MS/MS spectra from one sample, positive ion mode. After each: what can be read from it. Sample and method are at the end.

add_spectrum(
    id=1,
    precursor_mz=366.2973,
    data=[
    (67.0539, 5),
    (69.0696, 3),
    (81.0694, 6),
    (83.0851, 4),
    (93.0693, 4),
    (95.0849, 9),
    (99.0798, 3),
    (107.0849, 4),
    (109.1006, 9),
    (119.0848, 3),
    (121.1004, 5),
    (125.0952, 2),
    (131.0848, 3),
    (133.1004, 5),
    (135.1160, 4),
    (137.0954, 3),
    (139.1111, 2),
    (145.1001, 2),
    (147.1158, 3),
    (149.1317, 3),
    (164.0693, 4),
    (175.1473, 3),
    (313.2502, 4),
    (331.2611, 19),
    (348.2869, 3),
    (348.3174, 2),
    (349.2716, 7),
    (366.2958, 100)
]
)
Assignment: Unknown. RT = 9.5 min

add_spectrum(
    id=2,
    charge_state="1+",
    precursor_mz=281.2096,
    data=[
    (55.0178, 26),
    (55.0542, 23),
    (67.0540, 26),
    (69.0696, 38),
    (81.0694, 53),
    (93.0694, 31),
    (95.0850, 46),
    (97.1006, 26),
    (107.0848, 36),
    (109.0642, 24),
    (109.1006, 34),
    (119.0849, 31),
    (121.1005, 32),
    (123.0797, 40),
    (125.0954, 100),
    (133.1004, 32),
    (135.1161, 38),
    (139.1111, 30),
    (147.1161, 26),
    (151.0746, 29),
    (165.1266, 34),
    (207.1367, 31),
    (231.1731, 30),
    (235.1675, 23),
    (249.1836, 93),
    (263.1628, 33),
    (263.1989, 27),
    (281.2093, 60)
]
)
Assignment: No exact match. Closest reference: FA 18:3;O2 ([M+H-H2O]+ 293.2111), shifted by -12.0000 (-C). Ion formula C17H29O3+. Treat the relationship as a lead only. RT = 9.2 min.
Fragment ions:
- 281.2093 precursor
- 263.1989 C17H27O2+ (loss of H2O)
- 165.1266 C11H17O+
- 147.1161 C11H15+
- 139.1111 C9H15O+
- 135.1161 C10H15+
- 133.1004 C10H13+
- 125.0954 C8H13O+
- 123.0797 C8H11O+
- 121.1005 C9H13+
- 119.0849 C9H11+
- 109.1006 C8H13+
- 109.0642 C7H9O+
- 107.0848 C8H11+
- 97.1006 C7H13+
- 95.0850 C7H11+
- 93.0694 C7H9+
- 81.0694 C6H9+
- 69.0696 C5H9+
- 67.0540 C5H7+
- 55.0542 C4H7+
- 55.0178 C3H3O+

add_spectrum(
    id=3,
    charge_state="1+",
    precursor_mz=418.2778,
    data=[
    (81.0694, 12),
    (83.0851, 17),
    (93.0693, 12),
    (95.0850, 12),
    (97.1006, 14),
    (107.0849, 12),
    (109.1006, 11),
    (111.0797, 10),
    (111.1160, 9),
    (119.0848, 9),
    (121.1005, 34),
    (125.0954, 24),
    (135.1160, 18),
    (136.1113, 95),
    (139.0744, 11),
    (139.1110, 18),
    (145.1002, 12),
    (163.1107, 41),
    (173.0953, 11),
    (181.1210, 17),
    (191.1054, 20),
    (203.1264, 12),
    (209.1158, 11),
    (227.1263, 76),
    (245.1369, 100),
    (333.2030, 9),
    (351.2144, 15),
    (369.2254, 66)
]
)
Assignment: The ion is C21H40NO7+. RT = 9.3 min.
Fragment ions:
- 369.2254 C20H33O6+ (loss of CH7NO)
- 351.2144 C20H31O5+ (loss of CH9NO2)
- 245.1369 C12H21O5+
- 227.1263 C12H19O4+
- 209.1158 C12H17O3+
- 203.1264 C10H19O4+
- 191.1054 C12H15O2+
- 181.1210 C11H17O2+
- 173.0953 C12H13O+
- 163.1107 C11H15O+
- 145.1002 C11H13+
- 139.1110 C9H15O+
- 139.0744 C8H11O2+
- 135.1160 C10H15+
- 125.0954 C8H13O+
- 121.1005 C9H13+
- 119.0848 C9H11+
- 111.1160 C8H15+
- 111.0797 C7H11O+
- 109.1006 C8H13+
- 107.0849 C8H11+
- 97.1006 C7H13+
- 95.0850 C7H11+
- 93.0693 C7H9+
- 83.0851 C6H11+
- 81.0694 C6H9+

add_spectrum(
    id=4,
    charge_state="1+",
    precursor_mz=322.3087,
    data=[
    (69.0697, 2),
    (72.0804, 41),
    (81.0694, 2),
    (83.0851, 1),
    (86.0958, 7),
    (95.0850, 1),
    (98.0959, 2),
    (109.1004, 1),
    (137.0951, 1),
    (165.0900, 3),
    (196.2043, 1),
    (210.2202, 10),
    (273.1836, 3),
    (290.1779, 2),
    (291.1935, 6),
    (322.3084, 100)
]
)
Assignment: The ion is C21H40NO+. RT = 9.6 min.
Fragment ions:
- 322.3084 precursor
- 210.2202 C14H28N+
- 86.0958 C5H12N+
- 81.0694 C6H9+
- 72.0804 C4H10N+

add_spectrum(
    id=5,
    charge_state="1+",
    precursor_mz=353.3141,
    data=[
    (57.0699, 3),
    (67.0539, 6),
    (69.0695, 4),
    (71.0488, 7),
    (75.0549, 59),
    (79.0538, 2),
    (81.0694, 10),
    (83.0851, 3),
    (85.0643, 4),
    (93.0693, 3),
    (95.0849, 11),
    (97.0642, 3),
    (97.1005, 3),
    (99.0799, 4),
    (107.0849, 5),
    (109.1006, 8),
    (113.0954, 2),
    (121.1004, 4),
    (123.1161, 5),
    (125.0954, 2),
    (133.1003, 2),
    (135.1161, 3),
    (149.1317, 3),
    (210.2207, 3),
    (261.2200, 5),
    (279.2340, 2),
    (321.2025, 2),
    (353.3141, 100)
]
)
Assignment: The ion is C21H41N2O2+. RT = 9.8 min.
Fragment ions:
- 353.3141 precursor
- 261.2200 C18H29O+ (loss of C3H12N2O)
- 210.2207 C14H28N+
- 149.1317 C11H17+
- 135.1161 C10H15+
- 133.1003 C10H13+
- 123.1161 C9H15+
- 121.1004 C9H13+
- 109.1006 C8H13+
- 107.0849 C8H11+
- 99.0799 C6H11O+
- 97.1005 C7H13+
- 97.0642 C6H9O+
- 95.0849 C7H11+
- 93.0693 C7H9+
- 85.0643 C5H9O+
- 83.0851 C6H11+
- 81.0694 C6H9+
- 79.0538 C6H7+
- 75.0549 C2H7N2O+
- 71.0488 C4H7O+
- 69.0695 C5H9+
- 67.0539 C5H7+
- 57.0699 C4H9+

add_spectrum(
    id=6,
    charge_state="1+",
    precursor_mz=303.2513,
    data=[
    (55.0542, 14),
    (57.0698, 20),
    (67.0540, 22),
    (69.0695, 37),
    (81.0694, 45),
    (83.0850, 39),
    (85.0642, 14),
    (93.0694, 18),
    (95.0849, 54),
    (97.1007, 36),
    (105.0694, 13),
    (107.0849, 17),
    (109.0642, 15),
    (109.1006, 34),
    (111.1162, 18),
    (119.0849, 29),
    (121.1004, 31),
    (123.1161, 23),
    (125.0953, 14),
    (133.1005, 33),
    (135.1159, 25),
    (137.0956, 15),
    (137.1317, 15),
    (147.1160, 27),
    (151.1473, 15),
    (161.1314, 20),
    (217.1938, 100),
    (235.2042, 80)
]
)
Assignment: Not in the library, but it fragments like Nephrosteranic acid (CCCCCCCCCCCC1OC(=O)C(C)C1C(=O)O) offset by +4.0313 = +H4. That gives C17H34O4 ([M+H]+). Likely change: four more hydrogens. The scaffold is a hypothesis. RT = 9.5 min.
Fragment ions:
- 235.2042 C16H27O+ (loss of CH8O3)
- 217.1938 C16H25+ (loss of CH10O4)
- 161.1314 C12H17+
- 151.1473 C11H19+
- 147.1160 C11H15+
- 137.1317 C10H17+
- 137.0956 C9H13O+
- 135.1159 C10H15+
- 133.1005 C10H13+
- 123.1161 C9H15+
- 121.1004 C9H13+
- 119.0849 C9H11+
- 111.1162 C8H15+
- 109.1006 C8H13+
- 109.0642 C7H9O+
- 107.0849 C8H11+
- 105.0694 C8H9+
- 97.1007 C7H13+
- 95.0849 C7H11+
- 93.0694 C7H9+
- 83.0850 C6H11+
- 81.0694 C6H9+
- 69.0695 C5H9+
- 67.0540 C5H7+
- 57.0698 C4H9+
- 55.0542 C4H7+

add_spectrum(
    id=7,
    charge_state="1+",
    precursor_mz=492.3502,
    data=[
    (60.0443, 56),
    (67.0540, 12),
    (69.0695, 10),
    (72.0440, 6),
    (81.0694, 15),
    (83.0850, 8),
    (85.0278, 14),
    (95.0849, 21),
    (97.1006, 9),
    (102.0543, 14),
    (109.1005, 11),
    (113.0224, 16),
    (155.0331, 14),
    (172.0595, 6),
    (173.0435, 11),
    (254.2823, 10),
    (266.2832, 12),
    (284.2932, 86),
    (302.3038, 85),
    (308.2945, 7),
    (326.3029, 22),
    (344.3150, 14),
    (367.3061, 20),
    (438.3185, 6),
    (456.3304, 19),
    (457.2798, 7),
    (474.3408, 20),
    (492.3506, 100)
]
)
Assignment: C25H50NO8+; most likely C25H49NO8 as [M+H]+. No structure assigned. RT = 9.7 min.
Fragment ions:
- 492.3506 precursor
- 474.3408 C25H48NO7+ (loss of H2O)
- 456.3304 C25H46NO6+ (loss of 2 H2O)
- 438.3185 C25H44NO5+ (loss of 3 H2O)
- 326.3029 C20H40NO2+
- 302.3038 C18H40NO2+
- 284.2932 C18H38NO+
- 266.2832 C18H36N+
- 254.2823 C17H36N+
- 173.0435 C7H9O5+
- 172.0595 C7H10NO4+
- 155.0331 C7H7O4+
- 113.0224 C5H5O3+
- 109.1005 C8H13+
- 102.0543 C4H8NO2+
- 97.1006 C7H13+
- 95.0849 C7H11+
- 85.0278 C4H5O2+
- 83.0850 C6H11+
- 81.0694 C6H9+
- 72.0440 C3H6NO+
- 69.0695 C5H9+
- 67.0540 C5H7+
- 60.0443 C2H6NO+

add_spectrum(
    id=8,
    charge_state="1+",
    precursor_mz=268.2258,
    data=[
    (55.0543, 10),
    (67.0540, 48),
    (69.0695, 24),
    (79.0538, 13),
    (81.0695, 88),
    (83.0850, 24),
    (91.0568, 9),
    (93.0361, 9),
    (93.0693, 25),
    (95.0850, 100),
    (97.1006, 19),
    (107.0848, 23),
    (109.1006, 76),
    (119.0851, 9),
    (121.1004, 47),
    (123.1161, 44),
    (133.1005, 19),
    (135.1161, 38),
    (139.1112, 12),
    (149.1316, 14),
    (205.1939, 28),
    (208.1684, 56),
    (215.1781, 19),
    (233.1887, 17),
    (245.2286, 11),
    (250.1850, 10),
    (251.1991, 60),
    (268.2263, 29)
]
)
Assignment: The ion is C16H30NO2+. RT = 9.2 min.
Fragment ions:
- 268.2263 precursor
- 251.1991 C16H27O2+ (loss of NH3)
- 233.1887 C16H25O+ (loss of H2O + NH3)
- 215.1781 C16H23+ (loss of 2 H2O + NH3)
- 208.1684 C13H22NO+ (loss of C3H8O)
- 205.1939 C15H25+ (loss of CH5NO2)
- 149.1316 C11H17+
- 139.1112 C9H15O+
- 135.1161 C10H15+
- 133.1005 C10H13+
- 123.1161 C9H15+
- 121.1004 C9H13+
- 119.0851 C9H11+
- 109.1006 C8H13+
- 107.0848 C8H11+
- 97.1006 C7H13+
- 95.0850 C7H11+
- 93.0693 C7H9+
- 83.0850 C6H11+
- 81.0695 C6H9+
- 79.0538 C6H7+
- 69.0695 C5H9+
- 67.0540 C5H7+
- 55.0543 C4H7+

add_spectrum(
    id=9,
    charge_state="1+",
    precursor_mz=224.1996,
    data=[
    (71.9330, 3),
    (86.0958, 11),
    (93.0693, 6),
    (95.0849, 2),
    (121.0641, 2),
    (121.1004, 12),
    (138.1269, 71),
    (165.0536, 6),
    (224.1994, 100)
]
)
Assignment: C14H26NO+; most likely C14H25NO as [M+H]+. No structure assigned. RT = 9.7 min.
Fragment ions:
- 224.1994 precursor
- 138.1269 C9H16N+ (loss of C5H10O)
- 121.1004 C9H13+
- 93.0693 C7H9+
- 86.0958 C5H12N+

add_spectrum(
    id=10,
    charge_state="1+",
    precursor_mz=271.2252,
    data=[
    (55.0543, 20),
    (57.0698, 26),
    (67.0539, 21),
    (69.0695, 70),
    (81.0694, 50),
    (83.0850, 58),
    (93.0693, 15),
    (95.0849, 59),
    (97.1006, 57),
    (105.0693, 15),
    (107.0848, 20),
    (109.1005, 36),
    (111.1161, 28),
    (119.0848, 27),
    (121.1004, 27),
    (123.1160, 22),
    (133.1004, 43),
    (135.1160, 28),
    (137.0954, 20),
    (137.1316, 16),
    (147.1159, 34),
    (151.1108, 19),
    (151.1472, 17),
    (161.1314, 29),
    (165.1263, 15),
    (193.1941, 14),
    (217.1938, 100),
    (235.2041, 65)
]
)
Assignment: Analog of 16-hydroxypalmitic acid (O=C(O)CCCCCCCCCCCCCCCO); mass difference -2.0157, -H2. Ion C16H31O3+, neutral C16H30O3. Likely change: two fewer hydrogens (one more ring or double bond). The scaffold is a hypothesis. RT = 9.5 min.
Fragment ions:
- 235.2041 C16H27O+ (loss of 2 H2O)
- 217.1938 C16H25+ (loss of 3 H2O)
- 193.1941 C14H25+ (loss of C2H6O3)
- 147.1159 C11H15+
- 137.1316 C10H17+
- 137.0954 C9H13O+
- 135.1160 C10H15+
- 133.1004 C10H13+
- 123.1160 C9H15+
- 121.1004 C9H13+
- 119.0848 C9H11+
- 111.1161 C8H15+
- 109.1005 C8H13+
- 107.0848 C8H11+
- 105.0693 C8H9+
- 97.1006 C7H13+
- 95.0849 C7H11+
- 93.0693 C7H9+
- 83.0850 C6H11+
- 81.0694 C6H9+
- 69.0695 C5H9+
- 67.0539 C5H7+
- 57.0698 C4H9+
- 55.0543 C4H7+

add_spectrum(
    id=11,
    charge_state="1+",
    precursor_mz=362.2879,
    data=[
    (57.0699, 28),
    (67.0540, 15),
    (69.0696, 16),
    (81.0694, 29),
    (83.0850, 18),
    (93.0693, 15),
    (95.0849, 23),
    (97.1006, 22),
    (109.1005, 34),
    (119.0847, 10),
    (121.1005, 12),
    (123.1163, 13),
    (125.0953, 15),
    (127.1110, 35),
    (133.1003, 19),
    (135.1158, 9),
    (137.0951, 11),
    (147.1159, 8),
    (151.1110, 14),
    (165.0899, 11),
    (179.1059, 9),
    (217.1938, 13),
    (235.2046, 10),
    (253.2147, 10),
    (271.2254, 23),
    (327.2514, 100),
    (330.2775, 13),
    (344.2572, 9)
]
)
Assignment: C19H40NO5+; most likely C19H36O5 as [M+NH4]+. No structure assigned. RT = 9.7 min.
Fragment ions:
- 327.2514 C19H35O4+ (loss of H2O + NH3)
- 271.2254 C16H31O3+ (loss of C3H9NO2)
- 253.2147 C16H29O2+
- 235.2046 C16H27O+
- 217.1938 C16H25+
- 179.1059 C11H15O2+
- 165.0899 C10H13O2+
- 151.1110 C10H15O+
- 147.1159 C11H15+
- 137.0951 C9H13O+
- 135.1158 C10H15+
- 133.1003 C10H13+
- 127.1110 C8H15O+
- 125.0953 C8H13O+
- 123.1163 C9H15+
- 121.1005 C9H13+
- 119.0847 C9H11+
- 109.1005 C8H13+
- 97.1006 C7H13+
- 95.0849 C7H11+
- 93.0693 C7H9+
- 83.0850 C6H11+
- 81.0694 C6H9+
- 69.0696 C5H9+
- 67.0540 C5H7+
- 57.0699 C4H9+

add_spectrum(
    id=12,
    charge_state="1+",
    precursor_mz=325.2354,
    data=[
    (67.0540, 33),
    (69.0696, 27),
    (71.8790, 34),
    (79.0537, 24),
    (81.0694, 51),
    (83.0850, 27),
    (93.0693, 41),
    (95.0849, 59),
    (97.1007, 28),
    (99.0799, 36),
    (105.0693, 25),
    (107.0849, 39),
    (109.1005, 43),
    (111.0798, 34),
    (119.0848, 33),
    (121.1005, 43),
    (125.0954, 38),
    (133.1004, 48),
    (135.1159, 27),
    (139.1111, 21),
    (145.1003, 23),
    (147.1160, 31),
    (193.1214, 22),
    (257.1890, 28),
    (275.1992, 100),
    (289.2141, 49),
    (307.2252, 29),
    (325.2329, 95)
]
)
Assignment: Not annotated. RT = 9.3 min

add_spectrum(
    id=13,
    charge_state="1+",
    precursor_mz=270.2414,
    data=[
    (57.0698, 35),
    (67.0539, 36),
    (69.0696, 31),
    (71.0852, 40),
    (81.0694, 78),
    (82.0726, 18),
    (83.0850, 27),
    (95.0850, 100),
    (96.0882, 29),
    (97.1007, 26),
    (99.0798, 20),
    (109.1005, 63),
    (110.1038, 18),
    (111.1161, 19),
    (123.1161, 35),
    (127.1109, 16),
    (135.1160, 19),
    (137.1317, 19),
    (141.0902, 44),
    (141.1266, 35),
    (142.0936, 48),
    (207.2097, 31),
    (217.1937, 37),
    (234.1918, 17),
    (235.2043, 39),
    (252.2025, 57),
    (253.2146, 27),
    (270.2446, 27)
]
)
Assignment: The ion is C16H32NO2+. RT = 9.6 min.
Fragment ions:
- 253.2146 C16H29O2+ (loss of NH3)
- 235.2043 C16H27O+ (loss of H2O + NH3)
- 217.1937 C16H25+ (loss of 2 H2O + NH3)
- 207.2097 C15H27+ (loss of CH5NO2)
- 141.1266 C9H17O+
- 141.0902 C8H13O2+
- 137.1317 C10H17+
- 135.1160 C10H15+
- 127.1109 C8H15O+
- 123.1161 C9H15+
- 111.1161 C8H15+
- 109.1005 C8H13+
- 99.0798 C6H11O+
- 97.1007 C7H13+
- 95.0850 C7H11+
- 83.0850 C6H11+
- 81.0694 C6H9+
- 71.0852 C5H11+
- 69.0696 C5H9+
- 67.0539 C5H7+
- 57.0698 C4H9+

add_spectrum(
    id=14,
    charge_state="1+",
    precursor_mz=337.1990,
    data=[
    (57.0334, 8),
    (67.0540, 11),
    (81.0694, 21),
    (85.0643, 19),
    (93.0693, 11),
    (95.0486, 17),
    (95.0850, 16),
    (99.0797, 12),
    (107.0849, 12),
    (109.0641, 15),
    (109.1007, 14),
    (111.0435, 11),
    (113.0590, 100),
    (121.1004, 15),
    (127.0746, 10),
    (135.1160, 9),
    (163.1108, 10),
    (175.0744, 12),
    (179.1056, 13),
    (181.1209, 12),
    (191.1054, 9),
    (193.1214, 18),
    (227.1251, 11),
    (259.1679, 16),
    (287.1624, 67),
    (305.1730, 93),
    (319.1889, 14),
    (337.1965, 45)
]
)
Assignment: Ion formula probably C19H29O5+. RT = 9.5 min.
Fragment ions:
- 337.1965 precursor
- 319.1889 C19H27O4+ (loss of H2O)
- 305.1730 C18H25O4+ (loss of CH4O)
- 287.1624 C18H23O3+ (loss of CH6O2)
- 259.1679 C17H23O2+ (loss of C2H6O3)
- 193.1214 C12H17O2+
- 191.1054 C12H15O2+
- 181.1209 C11H17O2+
- 179.1056 C11H15O2+
- 175.0744 C11H11O2+
- 163.1108 C11H15O+
- 135.1160 C10H15+
- 127.0746 C7H11O2+
- 121.1004 C9H13+
- 113.0590 C6H9O2+
- 111.0435 C6H7O2+
- 109.1007 C8H13+
- 109.0641 C7H9O+
- 107.0849 C8H11+
- 99.0797 C6H11O+
- 95.0850 C7H11+
- 95.0486 C6H7O+
- 93.0693 C7H9+
- 85.0643 C5H9O+
- 81.0694 C6H9+
- 67.0540 C5H7+
- 57.0334 C3H5O+

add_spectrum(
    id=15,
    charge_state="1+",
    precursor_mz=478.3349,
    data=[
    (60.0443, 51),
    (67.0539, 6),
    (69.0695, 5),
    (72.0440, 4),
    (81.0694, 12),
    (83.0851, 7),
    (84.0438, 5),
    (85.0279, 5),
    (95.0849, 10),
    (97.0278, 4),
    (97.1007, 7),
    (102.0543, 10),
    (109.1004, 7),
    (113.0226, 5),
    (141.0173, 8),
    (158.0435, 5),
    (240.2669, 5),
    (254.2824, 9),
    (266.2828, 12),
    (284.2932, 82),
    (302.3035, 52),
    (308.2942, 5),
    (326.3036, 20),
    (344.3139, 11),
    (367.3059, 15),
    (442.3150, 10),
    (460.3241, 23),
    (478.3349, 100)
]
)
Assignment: The ion is C24H48NO8+. RT = 9.3 min.
Fragment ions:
- 478.3349 precursor
- 460.3241 C24H46NO7+ (loss of H2O)
- 442.3150 C24H44NO6+ (loss of 2 H2O)
- 344.3139 C20H42NO3+
- 326.3036 C20H40NO2+
- 302.3035 C18H40NO2+
- 284.2932 C18H38NO+
- 266.2828 C18H36N+
- 254.2824 C17H36N+
- 240.2669 C16H34N+
- 158.0435 C6H8NO4+
- 141.0173 C6H5O4+
- 113.0226 C5H5O3+
- 109.1004 C8H13+
- 102.0543 C4H8NO2+
- 97.1007 C7H13+
- 97.0278 C5H5O2+
- 95.0849 C7H11+
- 85.0279 C4H5O2+
- 84.0438 C4H6NO+
- 83.0851 C6H11+
- 81.0694 C6H9+
- 72.0440 C3H6NO+
- 69.0695 C5H9+
- 67.0539 C5H7+
- 60.0443 C2H6NO+

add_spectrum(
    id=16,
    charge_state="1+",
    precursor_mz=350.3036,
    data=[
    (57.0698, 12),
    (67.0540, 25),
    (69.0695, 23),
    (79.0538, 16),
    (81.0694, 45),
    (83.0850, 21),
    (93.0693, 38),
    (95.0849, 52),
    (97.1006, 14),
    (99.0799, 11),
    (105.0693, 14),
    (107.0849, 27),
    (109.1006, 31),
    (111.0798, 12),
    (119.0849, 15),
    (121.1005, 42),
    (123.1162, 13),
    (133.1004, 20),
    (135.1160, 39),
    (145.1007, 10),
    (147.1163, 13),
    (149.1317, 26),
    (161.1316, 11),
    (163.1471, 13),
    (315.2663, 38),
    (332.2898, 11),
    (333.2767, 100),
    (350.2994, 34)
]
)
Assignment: The ion is C22H40NO2+. RT = 9.6 min.
Fragment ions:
- 350.2994 precursor
- 333.2767 C22H37O2+ (loss of NH3)
- 315.2663 C22H35O+ (loss of H2O + NH3)
- 163.1471 C12H19+
- 161.1316 C12H17+
- 149.1317 C11H17+
- 147.1163 C11H15+
- 145.1007 C11H13+
- 135.1160 C10H15+
- 133.1004 C10H13+
- 123.1162 C9H15+
- 121.1005 C9H13+
- 119.0849 C9H11+
- 111.0798 C7H11O+
- 109.1006 C8H13+
- 107.0849 C8H11+
- 105.0693 C8H9+
- 99.0799 C6H11O+
- 97.1006 C7H13+
- 95.0849 C7H11+
- 93.0693 C7H9+
- 83.0850 C6H11+
- 81.0694 C6H9+
- 79.0538 C6H7+
- 69.0695 C5H9+
- 67.0540 C5H7+
- 57.0698 C4H9+

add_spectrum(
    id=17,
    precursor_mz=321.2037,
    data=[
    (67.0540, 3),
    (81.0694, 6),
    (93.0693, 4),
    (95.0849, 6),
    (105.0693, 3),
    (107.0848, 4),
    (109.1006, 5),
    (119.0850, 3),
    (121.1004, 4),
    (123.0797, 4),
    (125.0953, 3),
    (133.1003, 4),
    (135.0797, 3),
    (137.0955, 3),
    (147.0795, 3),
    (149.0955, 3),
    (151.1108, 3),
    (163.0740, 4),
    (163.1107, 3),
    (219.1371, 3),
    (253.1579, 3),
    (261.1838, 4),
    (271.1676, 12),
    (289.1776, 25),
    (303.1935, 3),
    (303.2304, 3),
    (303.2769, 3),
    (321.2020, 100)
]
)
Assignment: No annotation. RT = 9.6 min

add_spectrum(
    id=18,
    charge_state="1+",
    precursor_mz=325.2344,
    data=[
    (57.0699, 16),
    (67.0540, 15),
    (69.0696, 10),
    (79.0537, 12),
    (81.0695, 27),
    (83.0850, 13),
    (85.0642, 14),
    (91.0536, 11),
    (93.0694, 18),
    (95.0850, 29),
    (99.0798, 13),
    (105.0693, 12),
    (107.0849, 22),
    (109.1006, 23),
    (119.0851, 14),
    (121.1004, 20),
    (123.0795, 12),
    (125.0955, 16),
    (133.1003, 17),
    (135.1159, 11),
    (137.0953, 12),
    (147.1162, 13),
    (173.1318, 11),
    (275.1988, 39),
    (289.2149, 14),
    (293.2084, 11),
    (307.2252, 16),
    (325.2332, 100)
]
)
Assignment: Unknown. RT = 9.4 min

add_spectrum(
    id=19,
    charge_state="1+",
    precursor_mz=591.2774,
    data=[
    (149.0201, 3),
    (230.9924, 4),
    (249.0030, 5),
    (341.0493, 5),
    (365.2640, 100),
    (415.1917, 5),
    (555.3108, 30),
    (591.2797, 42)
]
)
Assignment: Unknown. RT = 9.6 min

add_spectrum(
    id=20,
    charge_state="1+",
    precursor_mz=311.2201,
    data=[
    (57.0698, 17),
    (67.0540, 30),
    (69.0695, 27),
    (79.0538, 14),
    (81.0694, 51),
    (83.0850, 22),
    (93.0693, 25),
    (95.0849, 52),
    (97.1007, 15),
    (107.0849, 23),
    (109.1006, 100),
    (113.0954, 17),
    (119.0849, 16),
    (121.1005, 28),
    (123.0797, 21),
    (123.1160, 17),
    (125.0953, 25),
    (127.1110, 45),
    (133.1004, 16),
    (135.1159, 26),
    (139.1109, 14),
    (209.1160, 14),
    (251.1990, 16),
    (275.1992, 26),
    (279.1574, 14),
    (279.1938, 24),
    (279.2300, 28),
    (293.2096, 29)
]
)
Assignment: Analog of FA 18:2;O; mass difference +13.9793, +O -H2. Likely C18H30O4, observed as [M+H]+. Reads as CH2 oxidized to a carbonyl. The link is tentative. RT = 9.6 min.
Fragment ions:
- 293.2096 C18H29O3+ (loss of H2O)
- 275.1992 C18H27O2+ (loss of 2 H2O)
- 139.1109 C9H15O+
- 135.1159 C10H15+
- 133.1004 C10H13+
- 125.0953 C8H13O+
- 123.1160 C9H15+
- 123.0797 C8H11O+
- 121.1005 C9H13+
- 119.0849 C9H11+
- 109.1006 C8H13+
- 107.0849 C8H11+
- 97.1007 C7H13+
- 95.0849 C7H11+
- 93.0693 C7H9+
- 83.0850 C6H11+
- 81.0694 C6H9+
- 79.0538 C6H7+
- 69.0695 C5H9+
- 67.0540 C5H7+
- 57.0698 C4H9+

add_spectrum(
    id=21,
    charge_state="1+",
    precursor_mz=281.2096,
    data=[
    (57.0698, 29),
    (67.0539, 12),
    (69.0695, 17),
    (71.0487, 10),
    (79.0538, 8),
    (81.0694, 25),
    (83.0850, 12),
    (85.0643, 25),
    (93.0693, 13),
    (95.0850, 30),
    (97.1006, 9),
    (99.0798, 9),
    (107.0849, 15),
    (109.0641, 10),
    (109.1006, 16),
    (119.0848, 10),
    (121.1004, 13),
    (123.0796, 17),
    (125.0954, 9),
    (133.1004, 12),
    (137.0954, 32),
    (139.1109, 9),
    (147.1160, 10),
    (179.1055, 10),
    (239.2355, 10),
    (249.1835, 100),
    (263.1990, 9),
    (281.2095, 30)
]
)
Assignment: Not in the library, but it fragments like FA 18:3;O offset by -14.0157 = -CH2. So [M+H]+ of C17H28O3. Treat the relationship as a lead only. RT = 9.6 min.
Fragment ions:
- 281.2095 precursor
- 263.1990 C17H27O2+ (loss of H2O)
- 147.1160 C11H15+
- 139.1109 C9H15O+
- 137.0954 C9H13O+
- 133.1004 C10H13+
- 125.0954 C8H13O+
- 123.0796 C8H11O+
- 121.1004 C9H13+
- 119.0848 C9H11+
- 109.1006 C8H13+
- 109.0641 C7H9O+
- 107.0849 C8H11+
- 99.0798 C6H11O+
- 97.1006 C7H13+
- 95.0850 C7H11+
- 93.0693 C7H9+
- 85.0643 C5H9O+
- 83.0850 C6H11+
- 81.0694 C6H9+
- 79.0538 C6H7+
- 71.0487 C4H7O+
- 69.0695 C5H9+
- 67.0539 C5H7+
- 57.0698 C4H9+

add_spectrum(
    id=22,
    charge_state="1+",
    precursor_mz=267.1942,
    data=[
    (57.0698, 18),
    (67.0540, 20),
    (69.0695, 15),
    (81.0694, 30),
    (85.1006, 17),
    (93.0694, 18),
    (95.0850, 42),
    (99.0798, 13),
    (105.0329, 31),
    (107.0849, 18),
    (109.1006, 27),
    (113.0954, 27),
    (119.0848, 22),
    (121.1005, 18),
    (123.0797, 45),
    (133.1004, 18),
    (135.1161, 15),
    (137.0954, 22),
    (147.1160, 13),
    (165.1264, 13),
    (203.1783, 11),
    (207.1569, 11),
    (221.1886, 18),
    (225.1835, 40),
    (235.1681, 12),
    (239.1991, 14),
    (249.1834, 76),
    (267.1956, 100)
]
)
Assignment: No annotation. RT = 9.4 min

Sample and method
Source given for the study: environmental samples
Preparation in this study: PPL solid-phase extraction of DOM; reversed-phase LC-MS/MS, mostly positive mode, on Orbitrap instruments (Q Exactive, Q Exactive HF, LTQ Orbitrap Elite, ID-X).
Material: algae extract
Extract: PPL solid-phase extraction
Method: laboratory 30
Study: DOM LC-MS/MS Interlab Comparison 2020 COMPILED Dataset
